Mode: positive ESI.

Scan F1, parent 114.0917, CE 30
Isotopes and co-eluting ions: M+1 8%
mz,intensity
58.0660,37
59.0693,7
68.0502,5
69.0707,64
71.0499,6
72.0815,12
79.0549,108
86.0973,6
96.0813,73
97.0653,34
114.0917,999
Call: Neutral formula C6H11NO ([M+H]+); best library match Caprolactam, SMILES O=C1CCCCCN1. Could also be Cyclohexanone oxime (ON=C1CCCCC1). Elutes at 13.5 min.

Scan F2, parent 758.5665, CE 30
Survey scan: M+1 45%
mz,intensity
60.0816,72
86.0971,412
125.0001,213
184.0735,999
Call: Level 3: PC 34:2 | C42H80NO8P | [M+H]+. Elutes at 13.7 min.

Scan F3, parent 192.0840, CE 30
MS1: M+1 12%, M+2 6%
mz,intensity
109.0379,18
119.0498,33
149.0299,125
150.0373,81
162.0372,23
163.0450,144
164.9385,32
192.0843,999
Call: The ion is C11H14NS+. Elutes at 13.5 min.

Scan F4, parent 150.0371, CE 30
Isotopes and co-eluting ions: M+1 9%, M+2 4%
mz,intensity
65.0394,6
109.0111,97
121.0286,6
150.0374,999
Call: The ion is C8H8NS+. Elutes at 13.7 min.

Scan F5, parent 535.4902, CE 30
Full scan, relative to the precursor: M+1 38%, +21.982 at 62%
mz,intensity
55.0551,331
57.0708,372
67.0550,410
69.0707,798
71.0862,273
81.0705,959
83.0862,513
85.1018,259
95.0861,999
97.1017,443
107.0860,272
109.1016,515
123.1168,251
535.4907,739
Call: Formula only (level 4): ion C35H67OS+; adduct uncertain. Elutes at 13.4 min.

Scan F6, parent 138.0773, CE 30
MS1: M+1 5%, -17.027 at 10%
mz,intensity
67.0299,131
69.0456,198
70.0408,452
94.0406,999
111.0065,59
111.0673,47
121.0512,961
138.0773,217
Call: Likely formula C5H7N5 ([M+H]+, ion C5H8N5+). Elutes at 13.5 min.

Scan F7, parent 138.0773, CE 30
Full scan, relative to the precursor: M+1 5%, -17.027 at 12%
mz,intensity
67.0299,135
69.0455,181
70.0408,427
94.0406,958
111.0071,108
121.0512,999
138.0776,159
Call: Likely formula C5H7N5 ([M+H]+, ion C5H8N5+). Elutes at 13.6 min.

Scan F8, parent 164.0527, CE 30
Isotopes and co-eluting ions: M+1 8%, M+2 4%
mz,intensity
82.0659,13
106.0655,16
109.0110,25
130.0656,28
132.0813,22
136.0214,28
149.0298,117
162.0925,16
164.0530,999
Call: Likely formula C9H9NS ([M+H]+, ion C9H10NS+). Elutes at 13.6 min.
Chance of each structure for C9H9NS [M+H]+: 2-ethyl-1,3-benzothiazole, CCc1nc2ccccc2s1 0.21; something else 0.79

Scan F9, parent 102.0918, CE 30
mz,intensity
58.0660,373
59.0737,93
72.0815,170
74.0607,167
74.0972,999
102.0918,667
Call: The ion is C5H12NO+. Elutes at 13.6 min.

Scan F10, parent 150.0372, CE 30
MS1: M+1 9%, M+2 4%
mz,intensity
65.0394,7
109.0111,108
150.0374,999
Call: The ion is C8H8NS+. Elutes at 13.6 min.

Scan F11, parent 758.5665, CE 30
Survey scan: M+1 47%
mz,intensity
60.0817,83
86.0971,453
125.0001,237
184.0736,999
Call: phosphatidylcholine; PC 34:2; C42H80NO8P; [M+H]+. Elutes at 13.5 min.

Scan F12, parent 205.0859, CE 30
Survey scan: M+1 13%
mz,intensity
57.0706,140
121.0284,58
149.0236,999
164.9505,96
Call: The ion is C12H13O3+. Elutes at 13.7 min.

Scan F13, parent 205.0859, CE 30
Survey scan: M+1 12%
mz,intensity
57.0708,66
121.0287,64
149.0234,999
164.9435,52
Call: The ion is C12H13O3+. Class: Benzene and substituted derivatives. Elutes at 13.4 min.

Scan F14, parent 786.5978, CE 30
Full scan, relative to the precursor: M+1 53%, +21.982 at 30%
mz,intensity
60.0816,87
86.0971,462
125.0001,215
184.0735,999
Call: phosphatidylcholine; PC 36:2; C44H84NO8P; [M+H]+. Elutes at 13.5 min.

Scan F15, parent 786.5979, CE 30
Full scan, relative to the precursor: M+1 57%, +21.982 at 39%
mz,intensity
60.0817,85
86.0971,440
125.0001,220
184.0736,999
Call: phosphatidylcholine; PC 36:2; C44H84NO8P; [M+H]+. Elutes at 13.7 min.

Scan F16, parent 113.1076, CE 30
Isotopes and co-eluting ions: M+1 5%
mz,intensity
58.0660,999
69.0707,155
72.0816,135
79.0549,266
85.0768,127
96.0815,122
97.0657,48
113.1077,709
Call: Likely formula C6H12N2 ([M+H]+, ion C6H13N2+). Elutes at 13.4 min.

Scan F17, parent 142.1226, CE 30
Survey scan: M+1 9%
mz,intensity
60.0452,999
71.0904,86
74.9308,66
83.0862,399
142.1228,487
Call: The ion is C8H16NO+. Elutes at 13.5 min.
Chance of each structure for C8H15NO [M+H]+: N-Cyclohexylacetamide, CC(=O)NC1CCCCC1 0.47; something else 0.53

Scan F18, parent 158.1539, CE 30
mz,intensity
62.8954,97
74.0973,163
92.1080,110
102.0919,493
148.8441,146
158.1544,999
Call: The ion is C9H20NO+. Elutes at 13.6 min.
Chance of each structure for C9H19NO [M+H]+: N-(2-methylpropyl)pentanamide, CCCCC(=O)NCC(C)C 0.11; N-butylpentanamide, CCCCNC(=O)CCCC 0.04; 3-methyl-N-(2-methylpropyl)butanamide, CC(C)CNC(=O)CC(C)C 0.03; something else 0.82

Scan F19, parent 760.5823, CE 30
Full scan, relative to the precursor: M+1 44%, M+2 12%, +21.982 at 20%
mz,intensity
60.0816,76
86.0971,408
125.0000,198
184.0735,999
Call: PC 34:1, C42H82NO8P, [M+H]+; phosphatidylcholine by its class-specific fragments. Elutes at 13.4 min.

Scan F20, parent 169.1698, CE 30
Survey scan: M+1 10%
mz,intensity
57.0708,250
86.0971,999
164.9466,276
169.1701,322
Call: The ion is C10H21N2+. Elutes at 13.4 min.

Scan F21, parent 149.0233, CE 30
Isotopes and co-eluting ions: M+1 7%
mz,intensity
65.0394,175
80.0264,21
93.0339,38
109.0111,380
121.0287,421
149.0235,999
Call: The ion is C8H5O3+. Possibly formed in the source. Elutes at 13.6 min.

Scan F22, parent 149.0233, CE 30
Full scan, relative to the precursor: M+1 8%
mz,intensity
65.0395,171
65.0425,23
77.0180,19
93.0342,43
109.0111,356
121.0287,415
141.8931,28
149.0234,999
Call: The ion is C8H5O3+. Elutes at 13.7 min.

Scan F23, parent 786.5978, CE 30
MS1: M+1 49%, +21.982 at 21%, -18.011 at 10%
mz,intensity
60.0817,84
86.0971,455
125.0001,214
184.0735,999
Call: phosphatidylcholine; PC 36:2; C44H84NO8P; [M+H]+. Elutes at 13.4 min.

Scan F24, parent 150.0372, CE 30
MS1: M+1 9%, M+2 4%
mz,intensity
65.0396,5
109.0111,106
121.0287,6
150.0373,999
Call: The ion is C8H8NS+. Class: Benzothiazoles. Elutes at 13.5 min.

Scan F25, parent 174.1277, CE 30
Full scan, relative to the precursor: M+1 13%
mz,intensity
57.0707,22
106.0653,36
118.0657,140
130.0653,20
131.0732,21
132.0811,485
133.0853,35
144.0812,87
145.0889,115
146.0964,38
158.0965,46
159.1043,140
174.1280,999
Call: Putatively 2,2,4-Trimethyl-1,2-dihydroquinoline (C12H15N, [M+H]+): CC1=CC(C)(C)Nc2ccccc21. Elutes at 13.5 min.

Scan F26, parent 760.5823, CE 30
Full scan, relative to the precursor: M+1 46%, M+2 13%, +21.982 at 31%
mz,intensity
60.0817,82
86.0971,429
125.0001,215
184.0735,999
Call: Fragments are those of a phosphatidylcholine. Mass fits PC 34:1, C42H82NO8P, as [M+H]+. Elutes at 13.6 min.

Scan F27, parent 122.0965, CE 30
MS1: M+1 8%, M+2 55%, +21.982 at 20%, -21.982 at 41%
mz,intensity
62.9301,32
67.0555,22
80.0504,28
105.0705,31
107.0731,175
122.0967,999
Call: Likely formula C8H11N ([M+H]+, ion C8H12N+). Elutes at 13.6 min.
Chance of each structure for C8H11N [M+H]+: 3,4-Dimethylaniline, Cc1ccc(N)cc1C 0.30; 3,5-Xylidine, Cc1cc(C)cc(N)c1 0.08; 4-methyl-3-methylidenecyclohexa-1,5-dien-1-amine, C=C1C=C(N)C=CC1C 0.08; 2,5-Xylidine, Cc1ccc(C)c(N)c1 0.06; something else 0.48

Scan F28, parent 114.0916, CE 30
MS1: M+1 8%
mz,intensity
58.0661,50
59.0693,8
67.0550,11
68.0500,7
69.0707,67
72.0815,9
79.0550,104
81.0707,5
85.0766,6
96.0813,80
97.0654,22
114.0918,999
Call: [M+H]+ of Caprolactam (C6H11NO); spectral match. O=C1CCCCCN1 Alternative with the same formula: Cyclohexanone oxime (ON=C1CCCCC1). Elutes at 13.4 min.

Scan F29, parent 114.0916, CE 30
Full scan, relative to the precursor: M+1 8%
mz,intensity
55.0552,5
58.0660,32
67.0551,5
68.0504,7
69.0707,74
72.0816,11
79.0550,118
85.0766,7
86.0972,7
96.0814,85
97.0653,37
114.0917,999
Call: [M+H]+, C6H11NO, C1CCCCC(=O)N1, Caprolactam [level 2] The isomer Cyclohexanone oxime (ON=C1CCCCC1) fits about as well. Elutes at 13.6 min.

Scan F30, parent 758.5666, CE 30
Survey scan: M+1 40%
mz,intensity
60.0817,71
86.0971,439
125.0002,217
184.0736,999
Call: PC 34:2, C42H80NO8P, [M+H]+; phosphatidylcholine by its class-specific fragments. Elutes at 13.4 min.

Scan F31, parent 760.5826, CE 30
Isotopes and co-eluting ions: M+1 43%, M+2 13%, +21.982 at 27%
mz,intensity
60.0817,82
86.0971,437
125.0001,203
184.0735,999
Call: [M+H]+ of PC 34:1, C42H82NO8P (rule-based lipid annotation). Elutes at 13.5 min.

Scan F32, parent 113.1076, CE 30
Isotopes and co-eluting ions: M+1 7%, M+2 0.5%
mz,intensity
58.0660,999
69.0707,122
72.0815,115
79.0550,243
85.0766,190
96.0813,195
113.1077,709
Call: Likely formula C6H12N2 ([M+H]+, ion C6H13N2+). Elutes at 13.6 min.

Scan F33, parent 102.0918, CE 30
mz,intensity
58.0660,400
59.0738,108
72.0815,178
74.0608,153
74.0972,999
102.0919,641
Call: The ion is C5H12NO+. Elutes at 13.4 min.

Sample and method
Organism or sample type: Homo sapiens
Instrument: Thermo Q Exactive Orbitrap
This injection: time: 24 h; strain: 5637 bladder cancer cell line; material: cultured cells; treatment: normoxia (control); method: positive mode, reversed phase; chromatography: Reversed phase; Acquity UPLC HSS T3 (150 x 2.1mm,1.8um)
Project: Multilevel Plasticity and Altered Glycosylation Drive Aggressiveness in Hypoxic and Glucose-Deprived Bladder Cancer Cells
